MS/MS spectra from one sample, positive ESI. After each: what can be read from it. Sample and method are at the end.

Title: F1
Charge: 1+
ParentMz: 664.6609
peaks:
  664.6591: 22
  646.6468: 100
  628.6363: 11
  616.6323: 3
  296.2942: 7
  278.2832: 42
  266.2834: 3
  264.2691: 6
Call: Ion C43H86NO3+, likely [M+H]+ of C43H85NO3; structure open. Likely class: Sphingolipids. (p = 0.99). Observed at 9.1 min.
Peaks:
m/z 264.2691 C18H34N+
m/z 278.2832 C19H36N+
m/z 296.2942 C19H38NO+
m/z 628.6363 C43H82NO+
m/z 646.6468 C43H84NO2+
m/z 664.6591 C43H86NO3+ (precursor)

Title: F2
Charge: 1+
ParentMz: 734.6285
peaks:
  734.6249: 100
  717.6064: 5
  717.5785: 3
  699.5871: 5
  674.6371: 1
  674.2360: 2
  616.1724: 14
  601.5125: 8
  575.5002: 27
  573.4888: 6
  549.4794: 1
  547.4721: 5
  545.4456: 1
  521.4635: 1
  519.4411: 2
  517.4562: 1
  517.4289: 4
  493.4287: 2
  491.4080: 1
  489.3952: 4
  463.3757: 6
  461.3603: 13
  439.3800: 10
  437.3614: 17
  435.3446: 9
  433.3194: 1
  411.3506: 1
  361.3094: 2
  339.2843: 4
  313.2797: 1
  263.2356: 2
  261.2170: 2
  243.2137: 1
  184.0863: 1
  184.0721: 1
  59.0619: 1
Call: [M+NH4]+ of TG 42:3, C45H80O6 (rule-based lipid annotation). Only the total of carbons and double bonds is known. Observed at 9.1 min.
Peaks:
m/z 263.2356 C18H31O+
m/z 361.3094 C24H41O2+
m/z 435.3446 C27H47O4+
m/z 437.3614 C27H49O4+
m/z 439.3800 C27H51O4+
m/z 461.3603 C29H49O4+
m/z 463.3757 C29H51O4+
m/z 489.3952 C31H53O4+
m/z 493.4287 C31H57O4+
m/z 517.4289 C33H57O4+
m/z 519.4411 C33H59O4+
m/z 547.4721 C35H63O4+
m/z 573.4888 C37H65O4+
m/z 575.5002 C37H67O4+
m/z 717.6064 C45H81O6+
m/z 734.6249 C45H84NO6+ (precursor)

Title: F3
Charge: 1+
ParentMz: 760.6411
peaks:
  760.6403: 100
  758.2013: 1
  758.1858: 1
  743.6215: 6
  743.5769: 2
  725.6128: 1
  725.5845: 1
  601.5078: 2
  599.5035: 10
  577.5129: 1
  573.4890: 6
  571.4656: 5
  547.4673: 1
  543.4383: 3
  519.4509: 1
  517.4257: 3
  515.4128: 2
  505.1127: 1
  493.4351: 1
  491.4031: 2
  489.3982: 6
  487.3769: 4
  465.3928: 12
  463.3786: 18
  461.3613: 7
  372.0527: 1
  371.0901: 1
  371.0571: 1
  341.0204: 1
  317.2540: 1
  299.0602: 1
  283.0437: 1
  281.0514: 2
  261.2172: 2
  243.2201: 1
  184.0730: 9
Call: Level 3: TG 44:4 | C47H82O6 | [M+NH4]+. Observed at 9.1 min.
Peaks:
m/z 461.3613 C29H49O4+
m/z 463.3786 C29H51O4+
m/z 465.3928 C29H53O4+
m/z 487.3769 C31H51O4+
m/z 515.4128 C33H55O4+
m/z 517.4257 C33H57O4+
m/z 543.4383 C35H59O4+
m/z 573.4890 C37H65O4+
m/z 599.5035 C39H67O4+
m/z 725.6128 C47H81O5+
m/z 743.6215 C47H83O6+
m/z 760.6403 C47H86NO6+ (precursor)

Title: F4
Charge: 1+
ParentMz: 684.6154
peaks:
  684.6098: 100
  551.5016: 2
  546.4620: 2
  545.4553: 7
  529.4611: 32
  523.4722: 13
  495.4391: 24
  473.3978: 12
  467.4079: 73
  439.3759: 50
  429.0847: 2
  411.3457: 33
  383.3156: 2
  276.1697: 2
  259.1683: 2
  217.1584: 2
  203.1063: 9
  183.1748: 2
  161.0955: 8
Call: Level 3: TG 38:0 | C41H78O6 | [M+NH4]+. Observed at 9.2 min.
Peaks:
m/z 161.0955 C11H13O+
m/z 203.1063 C13H15O2+
m/z 411.3457 C25H47O4+
m/z 439.3759 C27H51O4+
m/z 467.4079 C29H55O4+
m/z 495.4391 C31H59O4+
m/z 523.4722 C33H63O4+
m/z 684.6098 C41H82NO6+ (precursor)

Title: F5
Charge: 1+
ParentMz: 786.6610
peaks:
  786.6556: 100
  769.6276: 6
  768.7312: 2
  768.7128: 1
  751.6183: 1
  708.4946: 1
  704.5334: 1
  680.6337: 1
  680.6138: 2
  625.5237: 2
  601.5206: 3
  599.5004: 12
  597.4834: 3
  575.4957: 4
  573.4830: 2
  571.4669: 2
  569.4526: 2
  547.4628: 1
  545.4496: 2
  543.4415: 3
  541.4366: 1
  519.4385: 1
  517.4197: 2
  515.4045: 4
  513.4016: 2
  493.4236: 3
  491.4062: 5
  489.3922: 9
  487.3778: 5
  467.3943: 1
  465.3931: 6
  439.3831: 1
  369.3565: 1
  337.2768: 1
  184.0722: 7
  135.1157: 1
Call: Level 3: TG 46:5 | C49H84O6 | [M+NH4]+. Observed at 9.3 min.
Peaks:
m/z 465.3931 C29H53O4+
m/z 487.3778 C31H51O4+
m/z 489.3922 C31H53O4+
m/z 493.4236 C31H57O4+
m/z 519.4385 C33H59O4+
m/z 543.4415 C35H59O4+
m/z 599.5004 C39H67O4+
m/z 601.5206 C39H69O4+
m/z 625.5237 C41H69O4+
m/z 680.6138 C46H80O3+•
m/z 680.6337 C46H82NO2+
m/z 786.6556 C49H88NO6+ (precursor)

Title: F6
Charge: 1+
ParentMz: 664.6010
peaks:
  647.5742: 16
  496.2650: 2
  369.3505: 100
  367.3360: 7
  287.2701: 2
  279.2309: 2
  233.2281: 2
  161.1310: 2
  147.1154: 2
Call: Level 3: CE 18:3 | C45H74O2 | [M+NH4]+. Observed at 9.3 min.
Peaks:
m/z 367.3360 C27H43+
m/z 369.3505 C27H45+
m/z 647.5742 C45H75O2+

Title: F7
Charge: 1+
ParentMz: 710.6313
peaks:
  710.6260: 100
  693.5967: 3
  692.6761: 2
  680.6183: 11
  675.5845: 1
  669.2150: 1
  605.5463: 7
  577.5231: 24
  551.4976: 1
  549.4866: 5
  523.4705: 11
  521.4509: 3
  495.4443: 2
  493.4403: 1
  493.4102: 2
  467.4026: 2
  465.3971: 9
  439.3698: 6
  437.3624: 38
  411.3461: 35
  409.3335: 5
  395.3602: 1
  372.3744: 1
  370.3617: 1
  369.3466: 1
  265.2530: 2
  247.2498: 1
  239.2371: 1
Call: Ion formula C43H84NO6+; adduct and structure open. Likely class: Glycerolipids. (p = 1.00). Observed at 9.3 min.
Peaks:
m/z 265.2530 C18H33O+
m/z 409.3335 C25H45O4+
m/z 411.3461 C25H47O4+
m/z 437.3624 C27H49O4+
m/z 465.3971 C29H53O4+
m/z 495.4443 C31H59O4+
m/z 523.4705 C33H63O4+
m/z 549.4866 C35H65O4+
m/z 680.6183 C42H82NO5+
m/z 710.6260 C43H84NO6+ (precursor)

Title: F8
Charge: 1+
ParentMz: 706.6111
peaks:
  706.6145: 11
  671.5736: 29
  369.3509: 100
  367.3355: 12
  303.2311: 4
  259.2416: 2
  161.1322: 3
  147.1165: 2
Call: [M+NH4]+ of CE 20:4;O, C47H76O3. (p = 0.99). Observed at 9.3 min.
Peaks:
m/z 367.3355 C27H43+
m/z 369.3509 C27H45+
m/z 671.5736 C47H75O2+
m/z 706.6145 C47H80NO3+ (precursor)

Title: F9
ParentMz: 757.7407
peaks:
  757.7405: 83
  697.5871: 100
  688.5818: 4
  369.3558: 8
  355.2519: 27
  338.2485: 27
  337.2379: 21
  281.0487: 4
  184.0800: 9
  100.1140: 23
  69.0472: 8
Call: No confident match or formula. Observed at 9.4 min.

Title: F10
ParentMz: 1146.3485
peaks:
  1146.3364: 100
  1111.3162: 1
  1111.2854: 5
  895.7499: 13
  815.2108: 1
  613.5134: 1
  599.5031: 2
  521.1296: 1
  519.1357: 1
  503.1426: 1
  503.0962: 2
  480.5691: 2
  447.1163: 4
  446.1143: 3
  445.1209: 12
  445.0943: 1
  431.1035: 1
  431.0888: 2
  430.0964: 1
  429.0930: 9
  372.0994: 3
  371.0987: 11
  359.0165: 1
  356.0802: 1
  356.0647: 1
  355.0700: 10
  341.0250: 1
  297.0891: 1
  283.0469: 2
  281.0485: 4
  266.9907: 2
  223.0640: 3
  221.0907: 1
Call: Unassigned. Observed at 9.4 min.

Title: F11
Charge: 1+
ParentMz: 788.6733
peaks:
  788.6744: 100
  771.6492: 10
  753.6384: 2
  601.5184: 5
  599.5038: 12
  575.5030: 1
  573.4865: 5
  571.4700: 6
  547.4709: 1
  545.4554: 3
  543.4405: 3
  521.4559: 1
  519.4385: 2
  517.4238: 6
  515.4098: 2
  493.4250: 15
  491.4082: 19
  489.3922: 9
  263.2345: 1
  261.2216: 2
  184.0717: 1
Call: Level 3: TG 46:4 | C49H86O6 | [M+NH4]+. Observed at 9.5 min.
Peaks:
m/z 261.2216 C18H29O+
m/z 489.3922 C31H53O4+
m/z 491.4082 C31H55O4+
m/z 493.4250 C31H57O4+
m/z 515.4098 C33H55O4+
m/z 517.4238 C33H57O4+
m/z 519.4385 C33H59O4+
m/z 543.4405 C35H59O4+
m/z 545.4554 C35H61O4+
m/z 547.4709 C35H63O4+
m/z 571.4700 C37H63O4+
m/z 573.4865 C37H65O4+
m/z 575.5030 C37H67O4+
m/z 599.5038 C39H67O4+
m/z 601.5184 C39H69O4+
m/z 753.6384 C49H85O5+
m/z 771.6492 C49H87O6+
m/z 788.6744 C49H90NO6+ (precursor)

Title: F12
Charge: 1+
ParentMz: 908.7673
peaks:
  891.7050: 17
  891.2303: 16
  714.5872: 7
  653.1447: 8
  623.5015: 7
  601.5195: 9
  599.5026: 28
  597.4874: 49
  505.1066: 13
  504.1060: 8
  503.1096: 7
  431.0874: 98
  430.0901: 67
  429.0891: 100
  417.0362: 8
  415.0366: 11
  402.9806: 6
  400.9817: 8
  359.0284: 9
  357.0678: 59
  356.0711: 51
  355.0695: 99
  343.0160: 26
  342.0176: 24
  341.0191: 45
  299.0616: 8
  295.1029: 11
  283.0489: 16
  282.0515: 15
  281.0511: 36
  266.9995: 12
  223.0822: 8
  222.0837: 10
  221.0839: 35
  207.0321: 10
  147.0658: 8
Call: Formula only (level 4): ion C58H102NO6+; adduct uncertain. Observed at 9.5 min.
Peaks:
m/z 147.0658 C6H11O4+
m/z 221.0839 C15H11NO+•
m/z 597.4874 C39H65O4+
m/z 599.5026 C39H67O4+
m/z 601.5195 C39H69O4+
m/z 623.5015 C41H67O4+

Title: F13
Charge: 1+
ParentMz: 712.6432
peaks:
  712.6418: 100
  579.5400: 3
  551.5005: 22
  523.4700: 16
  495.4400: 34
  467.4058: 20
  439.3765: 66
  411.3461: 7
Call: Level 3: TG 40:0 | C43H82O6 | [M+NH4]+. Observed at 9.6 min.
Peaks:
m/z 411.3461 C25H47O4+
m/z 439.3765 C27H51O4+
m/z 495.4400 C31H59O4+
m/z 523.4700 C33H63O4+
m/z 551.5005 C35H67O4+
m/z 712.6418 C43H86NO6+ (precursor)

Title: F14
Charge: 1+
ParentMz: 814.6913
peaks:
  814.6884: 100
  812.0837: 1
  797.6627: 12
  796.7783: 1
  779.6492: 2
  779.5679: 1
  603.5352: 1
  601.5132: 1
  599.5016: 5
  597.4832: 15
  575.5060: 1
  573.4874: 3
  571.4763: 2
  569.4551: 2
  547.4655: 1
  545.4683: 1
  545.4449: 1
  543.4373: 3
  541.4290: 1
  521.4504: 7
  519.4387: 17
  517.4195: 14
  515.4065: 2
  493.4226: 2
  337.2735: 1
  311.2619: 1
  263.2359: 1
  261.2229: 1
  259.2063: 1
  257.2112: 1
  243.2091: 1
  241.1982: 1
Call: triacylglycerol; TG 48:5; C51H88O6; [M+NH4]+. Observed at 9.6 min.
Peaks:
m/z 257.2112 C15H29O3+
m/z 259.2063 C18H27O+
m/z 261.2229 C18H29O+
m/z 337.2735 C21H37O3+
m/z 493.4226 C31H57O4+
m/z 519.4387 C33H59O4+
m/z 541.4290 C35H57O4+
m/z 569.4551 C37H61O4+
m/z 571.4763 C37H63O4+
m/z 573.4874 C37H65O4+
m/z 575.5060 C37H67O4+
m/z 599.5016 C39H67O4+
m/z 603.5352 C39H71O4+
m/z 797.6627 C51H89O6+
m/z 814.6884 C51H92NO6+ (precursor)

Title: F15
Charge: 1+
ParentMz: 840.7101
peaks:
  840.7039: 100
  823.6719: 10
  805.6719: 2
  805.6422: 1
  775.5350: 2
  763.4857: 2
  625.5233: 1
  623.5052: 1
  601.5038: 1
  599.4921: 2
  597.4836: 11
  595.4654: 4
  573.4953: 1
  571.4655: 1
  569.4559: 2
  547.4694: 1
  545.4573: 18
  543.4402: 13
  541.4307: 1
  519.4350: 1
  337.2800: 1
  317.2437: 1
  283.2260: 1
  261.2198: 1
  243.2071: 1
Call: Ion formula C53H94NO6+; adduct and structure open. (p = 0.95). Observed at 9.6 min.
Peaks:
m/z 261.2198 C18H29O+
m/z 283.2260 C17H31O3+
m/z 543.4402 C35H59O4+
m/z 545.4573 C35H61O4+
m/z 547.4694 C35H63O4+
m/z 569.4559 C37H61O4+
m/z 599.4921 C38H65NO4+•
m/z 623.5052 C41H67O4+
m/z 625.5233 C41H69O4+
m/z 805.6719 C53H89O5+
m/z 840.7039 C53H94NO6+ (precursor)

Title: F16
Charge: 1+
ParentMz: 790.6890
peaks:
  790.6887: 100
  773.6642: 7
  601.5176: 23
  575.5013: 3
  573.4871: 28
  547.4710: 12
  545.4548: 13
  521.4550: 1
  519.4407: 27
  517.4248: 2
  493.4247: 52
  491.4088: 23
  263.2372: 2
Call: triacylglycerol; TG 46:3; C49H88O6; [M+NH4]+. Sum composition; the individual chains are not resolved. Observed at 9.7 min.
Peaks:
m/z 491.4088 C31H55O4+
m/z 493.4247 C31H57O4+
m/z 519.4407 C33H59O4+
m/z 545.4548 C35H61O4+
m/z 547.4710 C35H63O4+
m/z 573.4871 C37H65O4+
m/z 575.5013 C37H67O4+
m/z 601.5176 C39H69O4+
m/z 773.6642 C49H89O6+
m/z 790.6887 C49H92NO6+ (precursor)

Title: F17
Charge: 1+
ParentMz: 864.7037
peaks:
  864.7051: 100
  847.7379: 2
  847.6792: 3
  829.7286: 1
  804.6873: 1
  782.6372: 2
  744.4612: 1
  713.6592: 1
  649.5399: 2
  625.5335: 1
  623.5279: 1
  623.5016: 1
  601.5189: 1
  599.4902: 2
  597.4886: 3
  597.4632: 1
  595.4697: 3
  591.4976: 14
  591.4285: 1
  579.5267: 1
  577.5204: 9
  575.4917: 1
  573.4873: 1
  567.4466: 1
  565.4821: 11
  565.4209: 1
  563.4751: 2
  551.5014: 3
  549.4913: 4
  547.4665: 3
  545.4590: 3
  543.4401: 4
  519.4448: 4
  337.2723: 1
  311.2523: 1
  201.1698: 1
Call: Ion formula C55H94NO6+; adduct and structure open. (p = 0.98). Observed at 9.7 min.
Peaks:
m/z 337.2723 C21H37O3+
m/z 519.4448 C36H57NO+•
m/z 543.4401 C35H59O4+
m/z 545.4590 C35H61O4+
m/z 551.5014 C35H67O4+
m/z 565.4821 C35H65O5+
m/z 573.4873 C37H65O4+
m/z 577.5204 C37H69O4+
m/z 591.4285 C38H57NO4+•
m/z 591.4976 C37H67O5+
m/z 595.4697 C39H63O4+
m/z 597.4886 C39H65O4+
m/z 599.4902 C38H65NO4+•
m/z 601.5189 C39H69O4+
m/z 623.5016 C41H67O4+
m/z 649.5399 C40H73O6+
m/z 713.6592 C51H85O+
m/z 804.6873 C53H90NO4+
m/z 847.6792 C55H91O6+
m/z 864.7051 C55H94NO6+ (precursor)

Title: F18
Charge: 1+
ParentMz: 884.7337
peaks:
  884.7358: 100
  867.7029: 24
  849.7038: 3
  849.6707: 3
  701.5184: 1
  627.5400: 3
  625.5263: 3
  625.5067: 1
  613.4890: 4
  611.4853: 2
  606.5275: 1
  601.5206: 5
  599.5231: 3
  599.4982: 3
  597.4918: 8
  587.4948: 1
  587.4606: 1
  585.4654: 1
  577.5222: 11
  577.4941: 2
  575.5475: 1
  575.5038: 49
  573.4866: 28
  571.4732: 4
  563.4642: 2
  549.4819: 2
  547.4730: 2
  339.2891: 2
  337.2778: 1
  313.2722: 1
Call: Ion formula C55H98NO7+; adduct and structure open. (p = 0.99). Observed at 9.7 min.
Peaks:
m/z 339.2891 C21H39O3+
m/z 547.4730 C35H63O4+
m/z 563.4642 C35H63O5+
m/z 571.4732 C37H63O4+
m/z 573.4866 C37H65O4+
m/z 575.5038 C37H67O4+
m/z 597.4918 C39H65O4+
m/z 599.5231 C36H71O6+
m/z 601.5206 C39H69O4+
m/z 611.4853 C36H67O7+
m/z 867.7029 C55H95O7+
m/z 884.7358 C55H98NO7+ (precursor)

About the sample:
Sample metadata: run type: pooled QC; method: positive ion mode
Dataset: Metabolomics Workbench ST000667 - GNPS - Diabetic Microvascular Plasma/Tissue Comparison
Repository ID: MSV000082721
